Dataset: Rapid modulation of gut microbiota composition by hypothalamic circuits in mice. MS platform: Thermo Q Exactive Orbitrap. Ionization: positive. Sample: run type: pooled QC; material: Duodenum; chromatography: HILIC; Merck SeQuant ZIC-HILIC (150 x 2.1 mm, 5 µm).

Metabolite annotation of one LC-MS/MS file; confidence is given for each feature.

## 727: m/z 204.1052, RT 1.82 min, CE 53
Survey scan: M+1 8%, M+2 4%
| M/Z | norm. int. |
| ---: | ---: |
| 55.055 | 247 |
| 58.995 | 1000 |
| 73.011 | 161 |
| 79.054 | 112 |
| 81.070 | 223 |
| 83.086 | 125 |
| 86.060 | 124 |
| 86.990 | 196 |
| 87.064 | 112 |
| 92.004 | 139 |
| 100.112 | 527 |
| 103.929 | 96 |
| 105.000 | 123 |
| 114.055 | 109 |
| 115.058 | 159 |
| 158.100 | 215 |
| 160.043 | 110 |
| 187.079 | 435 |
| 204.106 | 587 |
Ion C9H18NO2S+, likely [M+H]+ of C9H17NO2S; structure open.
Candidates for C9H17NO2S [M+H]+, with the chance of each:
  2-pentyl-1,3-thiazolidine-4-carboxylic acid, CCCCCC1NC(C(=O)O)CS1 27%
  2-pentan-2-yl-1,3-thiazolidine-4-carboxylic acid, CCCC(C)C1NC(C(=O)O)CS1 12%
  CC(C)CCC1NC(C(=O)O)CS1 (in silico) 4%
  CCC(C)CC1NC(C(=O)O)CS1 (in silico) 3%
  not listed 54%
Annotated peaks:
  55.055 C4H7+
  58.995 C2H3S+
  73.011 C3H5S+
  79.054 C6H7+
  81.070 C6H9+
  83.086 C6H11+
  86.060 C4H8NO+
  86.990 C3H3OS+
  100.112 C6H14N+
  105.000 C3H5O2S+
  114.055 C5H8NO2+
  115.058 C6H11S+
  158.100 C8H16NS+
  160.043 C6H10NO2S+
  187.079 C9H15O2S+
  204.106 C9H18NO2S+ precursor

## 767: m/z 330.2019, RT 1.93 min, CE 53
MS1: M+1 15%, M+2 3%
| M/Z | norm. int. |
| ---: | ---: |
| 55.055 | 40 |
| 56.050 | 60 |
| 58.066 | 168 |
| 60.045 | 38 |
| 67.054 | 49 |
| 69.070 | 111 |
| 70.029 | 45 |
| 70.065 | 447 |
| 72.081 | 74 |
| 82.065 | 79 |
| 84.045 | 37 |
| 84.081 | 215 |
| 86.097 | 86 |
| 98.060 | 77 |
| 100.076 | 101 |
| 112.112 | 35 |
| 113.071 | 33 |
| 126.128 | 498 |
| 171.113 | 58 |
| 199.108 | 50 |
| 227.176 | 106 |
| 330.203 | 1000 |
Ion C15H28N3O5+; neutral C15H27N3O5, RDBE 4; structure open.
Annotated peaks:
  55.055 C4H7+
  56.050 C3H6N+
  58.066 C3H8N+
  60.045 C2H6NO+
  67.054 C5H7+
  69.070 C5H9+
  70.029 C3H4NO+
  70.065 C4H8N+
  72.081 C4H10N+
  82.065 C5H8N+
  84.045 C4H6NO+
  84.081 C5H10N+
  86.097 C5H12N+
  98.060 C5H8NO+
  100.076 C5H10NO+
  112.112 C7H14N+
  113.071 C5H9N2O+
  126.128 C8H16N+
  171.113 C8H15N2O2+
  199.108 C9H15N2O3+
  227.176 C12H23N2O2+
  330.203 C15H28N3O5+ precursor

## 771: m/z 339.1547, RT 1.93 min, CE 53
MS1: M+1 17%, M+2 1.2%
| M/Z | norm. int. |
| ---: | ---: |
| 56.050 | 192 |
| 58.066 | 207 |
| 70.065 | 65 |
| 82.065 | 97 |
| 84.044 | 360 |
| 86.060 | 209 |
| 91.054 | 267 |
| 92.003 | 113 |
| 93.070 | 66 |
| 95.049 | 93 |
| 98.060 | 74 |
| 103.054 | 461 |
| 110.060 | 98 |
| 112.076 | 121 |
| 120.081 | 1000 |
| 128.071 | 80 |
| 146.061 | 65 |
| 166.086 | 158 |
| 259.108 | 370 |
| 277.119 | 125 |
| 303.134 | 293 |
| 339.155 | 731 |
Ion C16H23N2O6+, likely [M+H]+ of C16H22N2O6; structure open.
Annotated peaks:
  56.050 C3H6N+
  58.066 C3H8N+
  70.065 C4H8N+
  82.065 C5H8N+
  84.044 C4H6NO+
  86.060 C4H8NO+
  91.054 C7H7+
  93.070 C7H9+
  95.049 C6H7O+
  98.060 C5H8NO+
  103.054 C8H7+
  110.060 C6H8NO+
  112.076 C6H10NO+
  120.081 C8H10N+
  128.071 C6H10NO2+
  146.061 C9H8NO+
  166.086 C9H12NO2+
  259.108 C14H15N2O3+
  277.119 C14H17N2O4+
  303.134 C16H19N2O4+
  339.155 C16H23N2O6+ precursor

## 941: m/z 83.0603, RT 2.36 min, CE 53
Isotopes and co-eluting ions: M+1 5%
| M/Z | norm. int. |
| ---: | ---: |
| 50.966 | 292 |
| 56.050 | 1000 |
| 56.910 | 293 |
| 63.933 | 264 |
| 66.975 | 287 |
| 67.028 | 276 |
Ion C4H7N2+, likely [M+H]+ of C4H6N2; structure open.
Candidates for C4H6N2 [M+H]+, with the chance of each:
  Fomepizole, Cc1cn[nH]c1 42%
  1-Methylimidazole, Cn1ccnc1 6%
  not listed 52%
Annotated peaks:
  56.050 C3H6N+
  67.028 C3H3N2+

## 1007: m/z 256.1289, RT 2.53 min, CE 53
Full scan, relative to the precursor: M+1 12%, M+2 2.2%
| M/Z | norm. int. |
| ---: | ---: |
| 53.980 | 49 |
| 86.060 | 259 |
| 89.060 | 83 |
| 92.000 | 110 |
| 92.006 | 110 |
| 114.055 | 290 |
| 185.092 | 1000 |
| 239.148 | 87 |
Ion formula probably C11H18N3O4+. Possibly formed in the source.
Annotated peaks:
  86.060 C4H8NO+
  89.060 C4H9O2+
  92.000 C4N2O+•
  114.055 C5H8NO2+
  185.092 C8H13N2O3+

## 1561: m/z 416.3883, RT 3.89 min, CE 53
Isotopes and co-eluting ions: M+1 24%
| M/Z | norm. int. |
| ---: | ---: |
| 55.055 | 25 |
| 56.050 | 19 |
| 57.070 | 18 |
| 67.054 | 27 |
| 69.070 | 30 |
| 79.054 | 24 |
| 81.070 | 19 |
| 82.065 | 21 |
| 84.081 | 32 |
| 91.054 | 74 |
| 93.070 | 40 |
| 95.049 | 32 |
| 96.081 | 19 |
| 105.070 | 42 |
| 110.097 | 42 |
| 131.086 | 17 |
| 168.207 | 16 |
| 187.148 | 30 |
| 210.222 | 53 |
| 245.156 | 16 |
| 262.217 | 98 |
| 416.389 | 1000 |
C28H50NO+ fits the precursor and fragments; [M+H]+ of C28H49NO. Structure not assigned.
Annotated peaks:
  55.055 C4H7+
  56.050 C3H6N+
  57.070 C4H9+
  67.054 C5H7+
  69.070 C5H9+
  79.054 C6H7+
  81.070 C6H9+
  82.065 C5H8N+
  84.081 C5H10N+
  91.054 C7H7+
  93.070 C7H9+
  95.049 C6H7O+
  96.081 C6H10N+
  105.070 C8H9+
  110.097 C7H12N+
  131.086 C10H11+
  187.148 C14H19+
  210.222 C14H28N+
  262.217 C17H28NO+
  416.389 C28H50NO+ precursor

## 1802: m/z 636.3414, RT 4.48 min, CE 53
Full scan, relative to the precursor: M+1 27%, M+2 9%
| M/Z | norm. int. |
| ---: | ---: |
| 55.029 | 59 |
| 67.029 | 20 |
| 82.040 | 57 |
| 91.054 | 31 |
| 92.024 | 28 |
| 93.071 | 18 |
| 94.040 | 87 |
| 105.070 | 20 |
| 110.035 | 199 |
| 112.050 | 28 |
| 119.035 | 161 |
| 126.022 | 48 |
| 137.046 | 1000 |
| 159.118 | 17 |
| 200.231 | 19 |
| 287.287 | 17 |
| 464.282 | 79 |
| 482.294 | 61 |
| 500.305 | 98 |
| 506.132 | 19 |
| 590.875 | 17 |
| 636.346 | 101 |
Formula only (level 4): C32H42FN9O4, [M+H]+.
Annotated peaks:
  55.029 C2H3N2+
  82.040 C3H4N3+
  94.040 C4H4N3+
  110.035 C4H4N3O+
  119.035 C5H3N4+
  137.046 C5H5N4O+
  482.294 C27H37FN5O2+
  636.346 C32H43FN9O4+ precursor

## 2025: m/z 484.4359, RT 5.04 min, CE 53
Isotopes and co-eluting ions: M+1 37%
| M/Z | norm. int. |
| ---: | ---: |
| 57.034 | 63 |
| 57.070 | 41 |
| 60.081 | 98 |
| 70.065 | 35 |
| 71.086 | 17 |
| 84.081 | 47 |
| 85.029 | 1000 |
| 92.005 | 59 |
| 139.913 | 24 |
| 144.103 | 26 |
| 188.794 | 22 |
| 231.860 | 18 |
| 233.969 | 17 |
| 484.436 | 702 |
Composition C29H58NO4+; not identified further.
Annotated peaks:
  57.034 C3H5O+
  57.070 C4H9+
  60.081 C3H10N+
  84.081 C5H10N+
  85.029 C4H5O2+
  484.436 C29H58NO4+ precursor

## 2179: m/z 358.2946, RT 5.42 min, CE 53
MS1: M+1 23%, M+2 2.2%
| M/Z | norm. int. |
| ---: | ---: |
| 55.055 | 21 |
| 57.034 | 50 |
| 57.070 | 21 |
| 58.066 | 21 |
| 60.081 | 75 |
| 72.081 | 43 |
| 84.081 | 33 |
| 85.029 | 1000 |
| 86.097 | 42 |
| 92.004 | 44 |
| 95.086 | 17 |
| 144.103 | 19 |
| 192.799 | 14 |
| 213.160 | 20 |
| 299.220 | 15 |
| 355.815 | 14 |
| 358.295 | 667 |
Composition C20H40NO4+; not identified further.
Annotated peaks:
  57.034 C3H5O+
  60.081 C3H10N+
  72.081 C4H10N+
  85.029 C4H5O2+
  86.097 C5H12N+
  358.295 C20H40NO4+ precursor

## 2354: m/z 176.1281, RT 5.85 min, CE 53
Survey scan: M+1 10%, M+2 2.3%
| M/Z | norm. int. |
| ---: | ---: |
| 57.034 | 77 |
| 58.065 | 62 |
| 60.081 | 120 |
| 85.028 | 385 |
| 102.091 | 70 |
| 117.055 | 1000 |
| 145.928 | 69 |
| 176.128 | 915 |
Composition C8H18NO3+; not identified further.
Annotated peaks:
  57.034 C3H5O+
  58.065 C3H8N+
  60.081 C3H10N+
  85.028 C4H5O2+
  102.091 C5H12NO+
  117.055 C5H9O3+
  176.128 C8H18NO3+ precursor

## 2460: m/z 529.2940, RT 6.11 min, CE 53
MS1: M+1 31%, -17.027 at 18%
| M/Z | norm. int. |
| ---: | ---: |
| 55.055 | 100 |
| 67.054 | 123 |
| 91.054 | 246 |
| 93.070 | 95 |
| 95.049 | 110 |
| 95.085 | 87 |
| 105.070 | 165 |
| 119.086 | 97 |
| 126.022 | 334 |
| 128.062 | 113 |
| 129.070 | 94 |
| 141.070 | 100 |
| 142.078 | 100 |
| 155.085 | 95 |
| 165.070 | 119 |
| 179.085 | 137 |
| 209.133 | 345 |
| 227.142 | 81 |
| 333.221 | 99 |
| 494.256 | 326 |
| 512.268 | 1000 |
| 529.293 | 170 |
Ion formula probably C26H45N2O7S+.
Annotated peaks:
  55.055 C4H7+
  67.054 C5H7+
  91.054 C7H7+
  93.070 C7H9+
  95.049 C6H7O+
  95.085 C7H11+
  105.070 C8H9+
  119.086 C9H11+
  126.022 C2H8NO3S+
  128.062 C10H8+•
  129.070 C10H9+
  141.070 C11H9+
  142.078 C11H10+•
  155.085 C12H11+
  227.142 C16H19O+
  494.256 C26H40NO6S+
  512.268 C26H42NO7S+
  529.293 C26H45N2O7S+ precursor

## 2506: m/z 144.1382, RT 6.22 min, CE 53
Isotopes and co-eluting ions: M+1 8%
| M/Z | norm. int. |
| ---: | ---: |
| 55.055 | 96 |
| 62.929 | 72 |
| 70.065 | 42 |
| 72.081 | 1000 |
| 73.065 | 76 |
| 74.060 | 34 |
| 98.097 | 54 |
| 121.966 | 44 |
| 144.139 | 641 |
Ion C8H18NO+, likely [M+H]+ of C8H17NO; structure open.
Annotated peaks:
  55.055 C4H7+
  70.065 C4H8N+
  72.081 C4H10N+
  73.065 C4H9O+
  98.097 C6H12N+
  144.139 C8H18NO+ precursor
